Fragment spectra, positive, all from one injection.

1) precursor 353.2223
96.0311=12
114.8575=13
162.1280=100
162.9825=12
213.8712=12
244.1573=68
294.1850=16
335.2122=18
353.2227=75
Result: Composition C22H29N2O2+; not identified further. Class: Oxazinanes. tR 1.6 min. Collision energy 23.
Assigned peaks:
  96.0311: C4H4N2O+•
  162.1280: C11H16N+
  244.1573: C15H20N2O+•
  294.1850: C20H24NO+ loss of C2H5NO
  335.2122: C22H27N2O+ loss of H2O
  353.2227: C22H29N2O2+ precursor

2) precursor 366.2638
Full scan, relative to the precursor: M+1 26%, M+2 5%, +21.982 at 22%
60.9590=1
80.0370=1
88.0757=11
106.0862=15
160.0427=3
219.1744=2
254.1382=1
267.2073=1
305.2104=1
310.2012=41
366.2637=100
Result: Likely formula C21H35NO4 ([M+H]+, ion C21H36NO4+). tR 1.9 min. Collision energy 23.
Ranked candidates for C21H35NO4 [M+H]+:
  CC(C)(C)c1cc(CCC(=O)N(CCO)CCO)cc(C(C)(C)C)c1O: 46%
  something else: 54%
Assigned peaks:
  88.0757: C4H10NO+
  106.0862: C4H12NO2+
  219.1744: C15H23O+
  310.2012: C17H28NO4+ loss of C4H8
  366.2637: C21H36NO4+ precursor

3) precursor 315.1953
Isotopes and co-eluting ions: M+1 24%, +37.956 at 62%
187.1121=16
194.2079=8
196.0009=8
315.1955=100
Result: Composition C20H27O3+; not identified further. tR 3.0 min. Collision energy 23.
Ranked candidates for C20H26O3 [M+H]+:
  CC(C)c1ccc2c(c1)C(=O)CC1C(C)(C(=O)O)CCCC21C: 29%
  CCC1(CC=C2CCCc3cc(OC)ccc32)C(=O)CCC1O: 4%
  something else: 67%
Assigned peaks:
  187.1121: C13H15O+
  315.1955: C20H27O3+ precursor

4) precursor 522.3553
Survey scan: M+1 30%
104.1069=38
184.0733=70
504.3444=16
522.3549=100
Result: Level 3: LPC 18:1 | C26H52NO7P | [M+H]+. tR 4.8 min. Collision energy 23.
Assigned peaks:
  104.1069: C5H14NO+
  184.0733: C5H15NO4P+
  504.3444: C26H51NO6P+ loss of H2O
  522.3549: C26H53NO7P+ precursor

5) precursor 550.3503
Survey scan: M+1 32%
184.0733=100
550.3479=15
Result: Composition C27H53NO8P+; not identified further. Class: Glycerophospholipids. tR 4.9 min. Collision energy 23.
Ranked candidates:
  CCCCCCCCC=CCCCCCCCC(=O)OCC(COP(=O)(O)OCC[N+](C)(C)C)OC=O as [M+H]+: 10%
  CCCCCCCCC=CCCCCCCCC(=O)OC(COC=O)COP(=O)(O)OCC[N+](C)(C)C as [M]+: 7%
  something else: 83%
Assigned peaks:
  184.0733: C5H15NO4P+
  550.3479: C27H53NO8P+ precursor

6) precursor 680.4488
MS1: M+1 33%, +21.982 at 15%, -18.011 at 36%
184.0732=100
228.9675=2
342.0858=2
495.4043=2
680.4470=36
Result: Composition C34H67NO10P+; not identified further. tR 5.2 min. Collision energy 23.
Assigned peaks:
  184.0732: C5H15NO4P+
  680.4470: C34H67NO10P+ precursor

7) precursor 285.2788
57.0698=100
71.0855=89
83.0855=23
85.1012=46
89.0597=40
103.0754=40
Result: Composition C18H37O2+; not identified further. Possibly formed in the source. tR 5.6 min. Collision energy 23.
Assigned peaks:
  57.0698: C4H9+
  71.0855: C5H11+
  83.0855: C6H11+
  85.1012: C6H13+
  103.0754: C5H11O2+

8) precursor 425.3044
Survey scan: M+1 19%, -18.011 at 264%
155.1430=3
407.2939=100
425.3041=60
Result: Ion formula probably C28H41O3+. tR 5.6 min. Collision energy 23.
Assigned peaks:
  407.2939: C28H39O2+ loss of H2O
  425.3041: C28H41O3+ precursor

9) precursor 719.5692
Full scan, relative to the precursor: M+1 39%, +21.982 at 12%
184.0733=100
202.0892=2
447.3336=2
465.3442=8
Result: Likely formula C39H79N2O7P ([M+H]+, ion C39H80N2O7P+). tR 6.1 min. Collision energy 23.
Assigned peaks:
  184.0733: C5H15NO4P+
  465.3442: C23H50N2O5P+

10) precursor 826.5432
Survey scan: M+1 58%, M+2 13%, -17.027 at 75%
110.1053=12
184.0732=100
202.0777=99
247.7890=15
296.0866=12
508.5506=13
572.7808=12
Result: Composition C41H81NO13P+; not identified further. Class: Glycerophospholipids. This ion alone may not settle the call. tR 6.2 min. Collision energy 23.
Assigned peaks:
  184.0732: C5H15NO4P+

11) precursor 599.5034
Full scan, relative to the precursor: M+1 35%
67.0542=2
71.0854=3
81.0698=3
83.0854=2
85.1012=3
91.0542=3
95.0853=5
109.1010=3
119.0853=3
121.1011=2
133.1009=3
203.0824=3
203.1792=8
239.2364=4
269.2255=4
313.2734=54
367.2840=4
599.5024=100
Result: Ion formula probably C39H67O4+. tR 6.4 min. Collision energy 23.
Assigned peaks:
  67.0542: C5H7+
  71.0854: C5H11+
  81.0698: C6H9+
  83.0854: C6H11+
  85.1012: C6H13+
  91.0542: C7H7+
  95.0853: C7H11+
  109.1010: C8H13+
  119.0853: C9H11+
  121.1011: C9H13+
  133.1009: C10H13+
  203.1792: C15H23+
  239.2364: C16H31O+
  269.2255: C20H29+
  313.2734: C19H37O3+
  367.2840: C22H39O4+
  599.5024: C39H67O4+ precursor

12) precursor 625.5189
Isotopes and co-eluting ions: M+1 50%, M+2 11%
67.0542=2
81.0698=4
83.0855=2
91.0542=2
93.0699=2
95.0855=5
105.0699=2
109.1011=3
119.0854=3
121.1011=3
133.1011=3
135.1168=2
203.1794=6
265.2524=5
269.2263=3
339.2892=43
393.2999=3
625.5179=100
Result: Likely formula C41H70O5 ([M+H-H2O]+, ion C41H69O4+). tR 6.4 min. Collision energy 23.
Assigned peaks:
  67.0542: C5H7+
  81.0698: C6H9+
  83.0855: C6H11+
  91.0542: C7H7+
  93.0699: C7H9+
  95.0855: C7H11+
  105.0699: C8H9+
  109.1011: C8H13+
  119.0854: C9H11+
  121.1011: C9H13+
  133.1011: C10H13+
  135.1168: C10H15+
  203.1794: C15H23+
  265.2524: C18H33O+
  269.2263: C20H29+
  339.2892: C21H39O3+
  393.2999: C24H41O4+
  625.5179: C41H69O4+ precursor

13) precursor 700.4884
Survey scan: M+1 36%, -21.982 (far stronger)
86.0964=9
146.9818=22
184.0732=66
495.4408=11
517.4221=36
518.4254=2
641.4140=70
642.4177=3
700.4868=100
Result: Composition C36H72NNaO8P+; not identified further. tR 6.5 min. Collision energy 23.
Assigned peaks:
  86.0964: C5H12N+
  146.9818: C2H5NaO4P+
  495.4408: C31H59O4+
  517.4221: C31H58NaO4+
  641.4140: C33H63NaO8P+ loss of C3H9N
  700.4868: C36H72NNaO8P+ precursor

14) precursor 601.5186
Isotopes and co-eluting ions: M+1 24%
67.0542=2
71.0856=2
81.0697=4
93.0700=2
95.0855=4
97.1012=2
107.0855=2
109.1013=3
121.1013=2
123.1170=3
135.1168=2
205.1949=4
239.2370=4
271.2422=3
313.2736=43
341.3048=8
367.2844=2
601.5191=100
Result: Ion formula probably C39H69O4+. tR 6.6 min. Collision energy 23.
Assigned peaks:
  67.0542: C5H7+
  71.0856: C5H11+
  81.0697: C6H9+
  93.0700: C7H9+
  95.0855: C7H11+
  97.1012: C7H13+
  107.0855: C8H11+
  109.1013: C8H13+
  121.1013: C9H13+
  123.1170: C9H15+
  135.1168: C10H15+
  205.1949: C15H25+
  239.2370: C16H31O+
  271.2422: C20H31+
  313.2736: C19H37O3+
  341.3048: C21H41O3+
  367.2844: C22H39O4+
  601.5191: C39H69O4+ precursor

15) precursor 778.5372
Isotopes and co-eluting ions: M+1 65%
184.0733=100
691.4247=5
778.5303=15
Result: Likely formula C44H76NO8P ([M+H]+, ion C44H77NO8P+). tR 6.6 min. Collision energy 23.
Assigned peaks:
  184.0733: C5H15NO4P+
  778.5303: C44H77NO8P+ precursor

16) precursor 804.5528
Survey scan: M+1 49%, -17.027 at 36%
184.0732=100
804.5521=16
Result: Likely formula C46H78NO8P ([M+H]+, ion C46H79NO8P+). tR 6.8 min. Collision energy 23.
Assigned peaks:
  184.0732: C5H15NO4P+
  804.5521: C46H79NO8P+ precursor

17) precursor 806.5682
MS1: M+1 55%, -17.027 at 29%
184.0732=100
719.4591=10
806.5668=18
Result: Lipid PC 38:6 (C46H80NO8P, [M+H]+); chains and positions are not fixed. tR 7.0 min. Collision energy 23.
Assigned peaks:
  184.0732: C5H15NO4P+
  806.5668: C46H81NO8P+ precursor

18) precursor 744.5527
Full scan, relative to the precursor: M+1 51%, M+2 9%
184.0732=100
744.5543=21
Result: Likely formula C41H78NO8P ([M+H]+, ion C41H79NO8P+). tR 7.1 min. Collision energy 23.
Assigned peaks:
  184.0732: C5H15NO4P+
  744.5543: C41H79NO8P+ precursor

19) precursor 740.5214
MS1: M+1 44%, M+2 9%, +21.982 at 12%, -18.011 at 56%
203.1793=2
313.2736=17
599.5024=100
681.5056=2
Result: [M+H]+ of PE 36:4, C41H74NO8P (rule-based lipid annotation). Only the total of carbons and double bonds is known. tR 7.1 min. Collision energy 23.
Assigned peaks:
  313.2736: C19H37O3+
  599.5024: C39H67O4+

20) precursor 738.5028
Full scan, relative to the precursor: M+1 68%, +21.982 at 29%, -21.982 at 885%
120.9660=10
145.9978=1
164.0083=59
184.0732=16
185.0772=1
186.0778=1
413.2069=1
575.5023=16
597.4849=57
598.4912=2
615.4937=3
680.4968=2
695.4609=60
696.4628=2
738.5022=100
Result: Composition C39H74NNaO8P+; not identified further. tR 7.1 min. Collision energy 23.
Assigned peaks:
  164.0083: C2H8NNaO4P+
  597.4849: C37H66NaO4+
  695.4609: C37H69NaO8P+ loss of C2H5N
  738.5022: C39H74NNaO8P+ precursor

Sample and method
Organism or sample type: Homo sapiens
Acquired on: Thermo Orbitrap Exploris 240
This injection: treatment: HCMV infection (TB40/E-GFP); strain: HFF-hTERT fibroblasts; time: 72 hours post infection; material: cultured fibroblast cells; chromatography: Reversed phase; Phenomenex Kinetex C18 (100 x 2.1mm,2.6um)
Data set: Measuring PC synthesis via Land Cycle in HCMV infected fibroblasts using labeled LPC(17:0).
